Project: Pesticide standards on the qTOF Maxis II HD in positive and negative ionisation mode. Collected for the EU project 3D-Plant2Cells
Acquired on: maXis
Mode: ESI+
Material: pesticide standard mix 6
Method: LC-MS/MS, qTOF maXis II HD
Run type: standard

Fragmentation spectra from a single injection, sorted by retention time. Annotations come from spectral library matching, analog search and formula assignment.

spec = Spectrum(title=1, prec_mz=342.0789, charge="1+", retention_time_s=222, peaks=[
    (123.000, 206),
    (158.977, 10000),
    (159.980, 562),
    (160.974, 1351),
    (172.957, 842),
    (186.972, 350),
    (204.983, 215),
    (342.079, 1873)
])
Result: Level 2: Propiconazole | C15H17Cl2N3O2 | [M+H]+ | CCCC1COC(Cn2cncn2)(c2ccc(Cl)cc2Cl)O1.
Peaks:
- 123.000 C7H4Cl+
- 158.977 C7H5Cl2+
- 172.957 C7H3Cl2O+
- 186.972 C8H5Cl2O+
- 204.983 C8H7Cl2O2+
- 342.079 C15H18Cl2N3O2+ precursor

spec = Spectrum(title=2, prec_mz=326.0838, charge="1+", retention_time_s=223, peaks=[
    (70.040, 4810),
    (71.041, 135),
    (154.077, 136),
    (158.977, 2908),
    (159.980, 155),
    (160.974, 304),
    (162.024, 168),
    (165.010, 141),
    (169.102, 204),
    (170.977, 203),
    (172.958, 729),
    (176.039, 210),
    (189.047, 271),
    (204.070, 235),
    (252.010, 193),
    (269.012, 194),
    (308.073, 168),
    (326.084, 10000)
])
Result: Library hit: Diniconazole; C15H17Cl2N3O; [M+H]+; CC(C)(C)C(O)C(=Cc1ccc(Cl)cc1Cl)n1cncn1. (Phenylpropanoids and polyketides / Cinnamyl alcohols).
Peaks:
- 158.977 C7H5Cl2+
- 165.010 C9H6ClO+
- 169.102 C13H13+
- 170.977 C8H5Cl2+
- 189.047 C12H10Cl+
- 252.010 C11H8Cl2N3+ loss of C4H10O
- 308.073 C15H16Cl2N3+ loss of H2O
- 326.084 C15H18Cl2N3O+ precursor

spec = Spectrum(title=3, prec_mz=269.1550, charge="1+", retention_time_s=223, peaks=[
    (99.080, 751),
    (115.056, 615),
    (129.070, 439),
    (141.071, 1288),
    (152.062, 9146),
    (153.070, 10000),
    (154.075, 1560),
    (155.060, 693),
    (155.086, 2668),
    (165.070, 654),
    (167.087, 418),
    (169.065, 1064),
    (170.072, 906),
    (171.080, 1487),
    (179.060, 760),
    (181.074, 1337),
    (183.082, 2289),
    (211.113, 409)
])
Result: The ion is C18H21O2+.
Peaks:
- 99.080 C6H11O+
- 115.056 C9H7+
- 129.070 C10H9+
- 141.071 C11H9+
- 152.062 C12H8+•
- 153.070 C12H9+
- 155.086 C12H11+
- 165.070 C13H9+
- 167.087 C13H11+
- 169.065 C12H9O+
- 171.080 C12H11O+ loss of C6H10O
- 211.113 C15H15O+ loss of C3H6O

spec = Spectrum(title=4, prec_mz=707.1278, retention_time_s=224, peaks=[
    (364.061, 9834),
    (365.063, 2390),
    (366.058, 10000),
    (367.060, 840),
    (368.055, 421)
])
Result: Unknown.

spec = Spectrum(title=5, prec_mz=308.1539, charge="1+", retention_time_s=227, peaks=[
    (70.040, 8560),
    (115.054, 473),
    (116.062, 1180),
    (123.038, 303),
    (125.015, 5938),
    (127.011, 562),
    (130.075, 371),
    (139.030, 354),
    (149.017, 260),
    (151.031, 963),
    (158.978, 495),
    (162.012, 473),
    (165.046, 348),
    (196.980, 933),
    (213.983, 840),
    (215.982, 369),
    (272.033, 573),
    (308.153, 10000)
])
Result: C16H22ClN3O, seen as [M+H]+; assigned to Tebuconazole, CC(C)(C)C(O)(CCc1ccc(Cl)cc1)Cn1cncn1. Likely class: Benzene and substituted derivatives.
Possible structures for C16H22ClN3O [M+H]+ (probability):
- Tebuconazole, CC(C)(C)C(O)(CCc1ccc(Cl)cc1)Cn1cncn1 97%
- none of these 3%
Peaks:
- 115.054 C9H7+
- 116.062 C9H8+•
- 125.015 C7H6Cl+ chlorobenzyl
- 151.031 C9H8Cl+
- 162.012 C9H5ClN+
- 165.046 C10H10Cl+
- 308.153 C16H23ClN3O+ precursor

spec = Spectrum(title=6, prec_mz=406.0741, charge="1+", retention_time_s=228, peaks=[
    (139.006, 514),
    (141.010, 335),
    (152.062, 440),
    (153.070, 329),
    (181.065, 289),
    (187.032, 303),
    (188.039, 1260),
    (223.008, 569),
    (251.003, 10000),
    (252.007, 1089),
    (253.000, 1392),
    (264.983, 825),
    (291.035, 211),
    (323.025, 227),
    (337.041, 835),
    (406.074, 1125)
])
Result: C19H17Cl2N3O3, seen as [M+H]+. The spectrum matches Difenoconazole, CC1COC(Cn2cncn2)(c2ccc(Oc3ccc(Cl)cc3)cc2Cl)O1 (MSI level 2).
Peaks:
- 139.006 C6H4ClN2+
- 153.070 C12H9+
- 181.065 C13H9O+
- 187.032 C12H8Cl+
- 188.039 C12H9Cl+•
- 223.008 C12H9Cl2+
- 251.003 C13H9Cl2O+
- 264.983 C13H7Cl2O2+
- 406.074 C19H18Cl2N3O3+ precursor

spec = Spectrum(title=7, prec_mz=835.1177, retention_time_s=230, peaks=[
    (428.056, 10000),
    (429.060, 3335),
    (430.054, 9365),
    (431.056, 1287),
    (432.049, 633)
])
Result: Not annotated.

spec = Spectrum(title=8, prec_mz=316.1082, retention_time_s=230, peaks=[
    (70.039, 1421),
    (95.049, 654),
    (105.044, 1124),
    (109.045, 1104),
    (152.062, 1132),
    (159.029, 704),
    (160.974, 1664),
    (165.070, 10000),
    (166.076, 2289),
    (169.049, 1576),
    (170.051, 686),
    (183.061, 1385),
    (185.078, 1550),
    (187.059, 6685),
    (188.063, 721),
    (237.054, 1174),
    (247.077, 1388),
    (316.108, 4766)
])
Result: No confident match or formula.

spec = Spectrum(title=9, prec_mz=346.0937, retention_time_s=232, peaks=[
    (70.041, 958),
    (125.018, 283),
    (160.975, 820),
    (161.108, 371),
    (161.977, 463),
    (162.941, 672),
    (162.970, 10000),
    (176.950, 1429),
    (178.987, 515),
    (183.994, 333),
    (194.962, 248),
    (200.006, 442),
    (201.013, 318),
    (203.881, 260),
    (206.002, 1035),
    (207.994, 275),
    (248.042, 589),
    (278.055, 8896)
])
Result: Unknown.

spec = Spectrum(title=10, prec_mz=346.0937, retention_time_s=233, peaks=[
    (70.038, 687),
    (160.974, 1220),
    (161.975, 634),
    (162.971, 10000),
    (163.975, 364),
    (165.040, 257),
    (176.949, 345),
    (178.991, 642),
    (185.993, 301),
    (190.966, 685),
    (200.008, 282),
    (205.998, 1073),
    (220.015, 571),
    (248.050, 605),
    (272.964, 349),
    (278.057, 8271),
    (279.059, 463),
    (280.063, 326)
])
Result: Not annotated.

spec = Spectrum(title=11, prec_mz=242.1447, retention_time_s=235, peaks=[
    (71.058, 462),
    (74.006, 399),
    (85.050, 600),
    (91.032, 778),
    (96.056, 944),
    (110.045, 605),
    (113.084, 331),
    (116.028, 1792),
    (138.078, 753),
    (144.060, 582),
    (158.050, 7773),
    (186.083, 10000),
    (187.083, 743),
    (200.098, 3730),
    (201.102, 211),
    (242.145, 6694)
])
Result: Unassigned.

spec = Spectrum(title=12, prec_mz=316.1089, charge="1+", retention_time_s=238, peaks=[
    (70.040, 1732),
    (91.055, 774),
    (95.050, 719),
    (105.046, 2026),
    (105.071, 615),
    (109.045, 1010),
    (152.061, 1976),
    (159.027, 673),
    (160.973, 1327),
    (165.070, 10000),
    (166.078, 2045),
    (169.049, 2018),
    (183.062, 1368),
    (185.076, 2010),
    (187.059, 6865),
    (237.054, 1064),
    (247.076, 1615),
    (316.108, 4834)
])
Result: Formula C16H15F2N3Si, ion [M+H]+. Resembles Flusilazole (C[Si](Cn1cncn1)(c1ccc(F)cc1)c1ccc(F)cc1) but not peak for peak; possibly an isomer.

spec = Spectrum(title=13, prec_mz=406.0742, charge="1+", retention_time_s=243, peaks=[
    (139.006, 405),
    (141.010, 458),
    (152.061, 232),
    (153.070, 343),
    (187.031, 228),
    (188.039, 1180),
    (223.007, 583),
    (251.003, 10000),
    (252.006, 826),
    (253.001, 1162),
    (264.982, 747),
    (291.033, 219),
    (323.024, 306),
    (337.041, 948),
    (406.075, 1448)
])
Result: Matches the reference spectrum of Difenoconazole. Formula C19H17Cl2N3O3, ion [M+H]+, structure CC1COC(Cn2cncn2)(c2ccc(Oc3ccc(Cl)cc3)cc2Cl)O1. (Benzene and substituted derivatives).
Peaks:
- 139.006 C6H4ClN2+
- 141.010 C7H6ClO+
- 153.070 C12H9+
- 187.031 C12H8Cl+
- 188.039 C12H9Cl+•
- 251.003 C13H9Cl2O+
- 264.982 C13H7Cl2O2+
- 406.075 C19H18Cl2N3O3+ precursor

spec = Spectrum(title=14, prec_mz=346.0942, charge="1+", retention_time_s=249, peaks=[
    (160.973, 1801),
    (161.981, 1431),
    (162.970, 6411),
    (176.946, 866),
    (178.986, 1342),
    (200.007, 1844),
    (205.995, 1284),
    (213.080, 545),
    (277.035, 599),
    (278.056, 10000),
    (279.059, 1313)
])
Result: C15H15ClF3N3O, seen as [M+H]+. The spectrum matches Triflumizole, c1cc(Cl)cc(C(F)(F)F)c1N=C(COCCC)n1ccnc1 (MSI level 2).
Peaks:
- 160.973 C2HClF3N2O+
- 200.007 C7HF3N3O+

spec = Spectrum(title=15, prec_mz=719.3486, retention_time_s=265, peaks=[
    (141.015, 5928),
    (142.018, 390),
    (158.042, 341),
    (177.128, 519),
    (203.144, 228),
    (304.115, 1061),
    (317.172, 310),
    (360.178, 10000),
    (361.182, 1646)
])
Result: Unknown.

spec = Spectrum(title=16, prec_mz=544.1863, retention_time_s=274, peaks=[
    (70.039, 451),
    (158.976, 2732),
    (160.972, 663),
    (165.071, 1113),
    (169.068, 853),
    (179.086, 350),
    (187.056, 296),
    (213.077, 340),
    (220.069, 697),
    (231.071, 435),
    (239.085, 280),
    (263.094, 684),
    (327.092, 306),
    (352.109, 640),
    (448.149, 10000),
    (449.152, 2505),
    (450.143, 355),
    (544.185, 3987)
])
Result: Not annotated.

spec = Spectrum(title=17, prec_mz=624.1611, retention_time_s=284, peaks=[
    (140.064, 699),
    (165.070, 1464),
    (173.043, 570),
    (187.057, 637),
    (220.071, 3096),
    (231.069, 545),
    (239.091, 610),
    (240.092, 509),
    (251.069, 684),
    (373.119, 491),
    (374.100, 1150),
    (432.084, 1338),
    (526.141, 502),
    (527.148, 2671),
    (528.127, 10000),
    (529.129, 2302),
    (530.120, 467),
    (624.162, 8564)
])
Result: Unassigned.

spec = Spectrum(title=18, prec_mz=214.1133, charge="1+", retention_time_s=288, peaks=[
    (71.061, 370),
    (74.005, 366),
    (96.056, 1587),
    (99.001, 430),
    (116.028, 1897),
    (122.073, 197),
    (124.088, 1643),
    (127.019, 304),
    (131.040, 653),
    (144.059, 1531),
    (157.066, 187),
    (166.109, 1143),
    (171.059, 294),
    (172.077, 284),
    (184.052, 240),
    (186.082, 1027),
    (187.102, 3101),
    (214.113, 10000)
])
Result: C8H15N5S, [M+H]+: Simetryn or an isomer (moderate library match). CCNc1nc(NCC)nc(SC)n1.
Peaks:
- 71.061 C3H7N2+
- 96.056 C4H6N3+
- 116.028 C3H6N3S+ loss of C5H10N2
- 124.088 C6H10N3+ loss of C2H6N2S
- 144.059 C5H10N3S+ loss of C3H6N2
- 166.109 C7H12N5+ loss of CH4S
- 187.102 C7H15N4S+ loss of HCN
- 214.113 C8H16N5S+ precursor

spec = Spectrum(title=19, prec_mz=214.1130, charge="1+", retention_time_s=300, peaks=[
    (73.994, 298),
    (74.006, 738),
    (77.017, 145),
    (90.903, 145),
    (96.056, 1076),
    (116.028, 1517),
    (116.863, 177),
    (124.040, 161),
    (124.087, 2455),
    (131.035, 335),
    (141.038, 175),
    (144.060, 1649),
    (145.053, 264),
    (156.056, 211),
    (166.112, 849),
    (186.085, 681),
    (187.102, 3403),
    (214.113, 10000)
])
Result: Tentative: Simetryn (C8H15N5S, [M+H]+), CCNc1nc(NCC)nc(SC)n1, or a close isomer. Class: Organoheterocyclic compounds > Triazines.
Peaks:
- 74.006 C2H4NS+
- 96.056 C4H6N3+
- 116.028 C3H6N3S+ loss of C5H10N2
- 124.087 C6H10N3+ loss of C2H6N2S
- 144.060 C5H10N3S+ loss of C3H6N2
- 187.102 C7H15N4S+ loss of HCN
- 214.113 C8H16N5S+ precursor

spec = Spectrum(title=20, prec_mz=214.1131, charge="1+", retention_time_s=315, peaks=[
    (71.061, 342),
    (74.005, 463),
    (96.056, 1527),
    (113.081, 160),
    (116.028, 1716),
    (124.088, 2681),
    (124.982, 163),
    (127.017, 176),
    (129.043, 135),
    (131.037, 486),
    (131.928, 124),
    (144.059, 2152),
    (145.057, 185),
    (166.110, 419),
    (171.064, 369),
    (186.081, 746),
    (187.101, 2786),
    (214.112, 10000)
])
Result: [M+H]+ of C8H15N5S. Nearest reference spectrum Simetryn, CCNc1nc(NCC)nc(SC)n1; the fit is partial, so an isomer is as likely.
Peaks:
- 71.061 C3H7N2+
- 96.056 C4H6N3+
- 116.028 C3H6N3S+ loss of C5H10N2
- 124.088 C6H10N3+ loss of C2H6N2S
- 144.059 C5H10N3S+ loss of C3H6N2
- 186.081 C6H12N5S+ loss of C2H4
- 187.101 C7H15N4S+ loss of HCN
- 214.112 C8H16N5S+ precursor

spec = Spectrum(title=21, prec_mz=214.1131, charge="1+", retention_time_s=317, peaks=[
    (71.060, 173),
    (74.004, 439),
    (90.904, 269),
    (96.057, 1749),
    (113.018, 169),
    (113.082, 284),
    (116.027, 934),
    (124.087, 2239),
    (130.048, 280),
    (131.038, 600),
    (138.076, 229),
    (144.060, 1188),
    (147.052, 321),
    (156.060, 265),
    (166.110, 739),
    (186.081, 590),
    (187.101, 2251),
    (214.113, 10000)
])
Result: C8H15N5S, [M+H]+: Simetryn or an isomer (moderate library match). CCNc1nc(NCC)nc(SC)n1. Compound class: Triazines.
Peaks:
- 96.057 C4H6N3+
- 113.082 C4H9N4+
- 116.027 C3H6N3S+ loss of C5H10N2
- 124.087 C6H10N3+ loss of C2H6N2S
- 144.060 C5H10N3S+ loss of C3H6N2
- 166.110 C7H12N5+ loss of CH4S
- 186.081 C6H12N5S+ loss of C2H4
- 187.101 C7H15N4S+ loss of HCN
- 214.113 C8H16N5S+ precursor

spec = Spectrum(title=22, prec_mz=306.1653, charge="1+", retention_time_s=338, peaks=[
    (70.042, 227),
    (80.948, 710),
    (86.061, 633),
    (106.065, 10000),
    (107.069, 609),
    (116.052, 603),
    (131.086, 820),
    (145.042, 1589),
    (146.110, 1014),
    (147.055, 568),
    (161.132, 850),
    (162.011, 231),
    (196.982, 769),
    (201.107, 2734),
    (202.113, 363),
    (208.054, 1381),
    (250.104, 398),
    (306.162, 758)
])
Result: C16H23N3OS, seen as [M+H]+; assigned to buprofezin, CC(C)N1C(=O)N(c2ccccc2)CSC1=NC(C)(C)C. Likely class: Azolidines.
Possible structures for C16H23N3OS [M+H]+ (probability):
- buprofezin, CC(C)N1C(=O)N(c2ccccc2)CSC1=NC(C)(C)C 99%
- none of these 1%
Peaks:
- 86.061 C4H8NO+
- 106.065 C7H8N+
- 116.052 C5H10NS+
- 131.086 C10H11+
- 146.110 C11H14+•
- 147.055 C8H7N2O+
- 161.132 C12H17+
- 208.054 C9H10N3OS+ loss of C7H14
- 306.162 C16H24N3OS+ precursor

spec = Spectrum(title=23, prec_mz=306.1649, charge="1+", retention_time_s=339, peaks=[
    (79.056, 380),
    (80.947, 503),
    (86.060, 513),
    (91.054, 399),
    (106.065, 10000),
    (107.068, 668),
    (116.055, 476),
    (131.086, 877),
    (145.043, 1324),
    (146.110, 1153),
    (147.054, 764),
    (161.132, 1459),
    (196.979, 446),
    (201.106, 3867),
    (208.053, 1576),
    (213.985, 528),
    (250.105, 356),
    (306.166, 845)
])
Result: C16H23N3OS, seen as [M+H]+; assigned to buprofezin, CC(C)N1C(=O)N(c2ccccc2)CSC1=NC(C)(C)C. Likely class: Azolidines.
Possible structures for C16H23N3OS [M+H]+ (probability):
- buprofezin, CC(C)N1C(=O)N(c2ccccc2)CSC1=NC(C)(C)C 99%
- none of these 1%
Peaks:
- 86.060 C4H8NO+
- 106.065 C7H8N+
- 131.086 C10H11+
- 145.043 C5H9N2OS+
- 146.110 C11H14+•
- 161.132 C12H17+
- 201.106 C9H17N2OS+
- 306.166 C16H24N3OS+ precursor

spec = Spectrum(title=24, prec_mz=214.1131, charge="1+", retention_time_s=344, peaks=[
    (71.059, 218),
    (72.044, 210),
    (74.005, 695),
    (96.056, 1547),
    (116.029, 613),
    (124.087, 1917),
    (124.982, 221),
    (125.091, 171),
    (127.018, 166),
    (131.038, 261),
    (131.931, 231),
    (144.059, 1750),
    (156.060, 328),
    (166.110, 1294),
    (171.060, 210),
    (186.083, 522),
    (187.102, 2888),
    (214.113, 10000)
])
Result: C8H15N5S, seen as [M+H]+; assigned to Simetryn, CCNc1nc(NCC)nc(SC)n1. Likely class: Triazines.
Possible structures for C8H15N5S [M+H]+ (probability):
- Simetryn, CCNc1nc(NCC)nc(SC)n1 90%
- none of these 10%
Peaks:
- 74.005 C2H4NS+
- 96.056 C4H6N3+
- 116.029 C3H6N3S+ loss of C5H10N2
- 124.087 C6H10N3+ loss of C2H6N2S
- 144.059 C5H10N3S+ loss of C3H6N2
- 156.060 C6H10N3S+ loss of C2H6N2
- 166.110 C7H12N5+ loss of CH4S
- 187.102 C7H15N4S+ loss of HCN
- 214.113 C8H16N5S+ precursor

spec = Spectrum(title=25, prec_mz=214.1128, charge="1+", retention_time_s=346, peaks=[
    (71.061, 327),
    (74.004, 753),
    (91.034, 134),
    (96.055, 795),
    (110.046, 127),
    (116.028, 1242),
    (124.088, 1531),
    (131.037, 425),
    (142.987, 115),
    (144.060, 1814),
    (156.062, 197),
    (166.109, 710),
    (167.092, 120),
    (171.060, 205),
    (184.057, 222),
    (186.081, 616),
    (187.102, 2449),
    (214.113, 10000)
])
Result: [M+H]+ of C8H15N5S. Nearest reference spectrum Simetryn, CCNc1nc(NCC)nc(SC)n1; the fit is partial, so an isomer is as likely. Class: Organoheterocyclic compounds / Triazines.
Peaks:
- 71.061 C3H7N2+
- 96.055 C4H6N3+
- 116.028 C3H6N3S+ loss of C5H10N2
- 124.088 C6H10N3+ loss of C2H6N2S
- 144.060 C5H10N3S+ loss of C3H6N2
- 166.109 C7H12N5+ loss of CH4S
- 186.081 C6H12N5S+ loss of C2H4
- 187.102 C7H15N4S+ loss of HCN
- 214.113 C8H16N5S+ precursor

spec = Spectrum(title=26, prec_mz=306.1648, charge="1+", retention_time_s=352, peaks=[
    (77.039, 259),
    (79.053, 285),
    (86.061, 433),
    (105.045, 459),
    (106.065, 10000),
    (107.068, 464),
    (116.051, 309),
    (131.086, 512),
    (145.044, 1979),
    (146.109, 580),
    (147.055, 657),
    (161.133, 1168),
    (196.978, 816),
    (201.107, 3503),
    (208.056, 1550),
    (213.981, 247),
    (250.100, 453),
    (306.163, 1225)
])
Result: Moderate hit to buprofezin, CC(C)(C)N=C1SCN(c2ccccc2)C(=O)N1C(C)C; C16H23N3OS as [M+H]+. The formula is firmer than the structure.
Peaks:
- 77.039 C6H5+
- 105.045 C6H5N2+
- 106.065 C7H8N+
- 145.044 C5H9N2OS+
- 201.107 C9H17N2OS+
- 306.163 C16H24N3OS+ precursor

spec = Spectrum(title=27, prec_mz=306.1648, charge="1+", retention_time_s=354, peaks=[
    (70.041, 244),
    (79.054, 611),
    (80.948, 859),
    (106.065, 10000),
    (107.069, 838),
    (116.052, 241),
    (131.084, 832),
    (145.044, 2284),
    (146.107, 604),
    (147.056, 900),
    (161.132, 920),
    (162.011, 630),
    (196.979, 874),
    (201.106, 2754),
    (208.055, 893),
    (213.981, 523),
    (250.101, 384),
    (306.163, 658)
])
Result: Formula C16H23N3OS, ion [M+H]+. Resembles buprofezin (CC(C)N1C(=O)N(c2ccccc2)CSC1=NC(C)(C)C) but not peak for peak; possibly an isomer.
Peaks:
- 79.054 C6H7+
- 106.065 C7H8N+
- 145.044 C5H9N2OS+
- 201.106 C9H17N2OS+
- 208.055 C9H10N3OS+ loss of C7H14
- 250.101 C12H16N3OS+ loss of C4H8
- 306.163 C16H24N3OS+ precursor

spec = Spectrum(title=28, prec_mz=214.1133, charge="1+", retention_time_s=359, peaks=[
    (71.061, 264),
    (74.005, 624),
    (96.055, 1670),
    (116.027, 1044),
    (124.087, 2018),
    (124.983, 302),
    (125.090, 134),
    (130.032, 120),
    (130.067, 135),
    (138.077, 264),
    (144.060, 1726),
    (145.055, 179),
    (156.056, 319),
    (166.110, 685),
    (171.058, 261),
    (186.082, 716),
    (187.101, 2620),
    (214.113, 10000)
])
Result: Formula C8H15N5S, ion [M+H]+. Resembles Simetryn (N(CC)c1nc(NCC)nc(SC)n1) but not peak for peak; possibly an isomer. Class: Organoheterocyclic compounds / Triazines.
Peaks:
- 71.061 C3H7N2+
- 74.005 C2H4NS+
- 96.055 C4H6N3+
- 124.087 C6H10N3+ loss of C2H6N2S
- 138.077 C5H8N5+ loss of C3H8S
- 144.060 C5H10N3S+ loss of C3H6N2
- 145.055 C4H9N4S+ loss of C4H7N
- 166.110 C7H12N5+ loss of CH4S
- 187.101 C7H15N4S+ loss of HCN
- 214.113 C8H16N5S+ precursor

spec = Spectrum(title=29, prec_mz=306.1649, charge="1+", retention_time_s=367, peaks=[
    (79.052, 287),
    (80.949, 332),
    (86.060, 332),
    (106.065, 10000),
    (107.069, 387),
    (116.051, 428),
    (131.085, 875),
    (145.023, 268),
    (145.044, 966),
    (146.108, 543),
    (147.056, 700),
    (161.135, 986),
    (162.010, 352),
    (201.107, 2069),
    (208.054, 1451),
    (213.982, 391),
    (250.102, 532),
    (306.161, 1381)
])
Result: Tentative: buprofezin (C16H23N3OS, [M+H]+), CC(C)N1C(=O)N(c2ccccc2)CSC1=NC(C)(C)C, or a close isomer.
Peaks:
- 86.060 C4H8NO+
- 106.065 C7H8N+
- 145.044 C5H9N2OS+
- 201.107 C9H17N2OS+
- 208.054 C9H10N3OS+ loss of C7H14
- 250.102 C12H16N3OS+ loss of C4H8
- 306.161 C16H24N3OS+ precursor
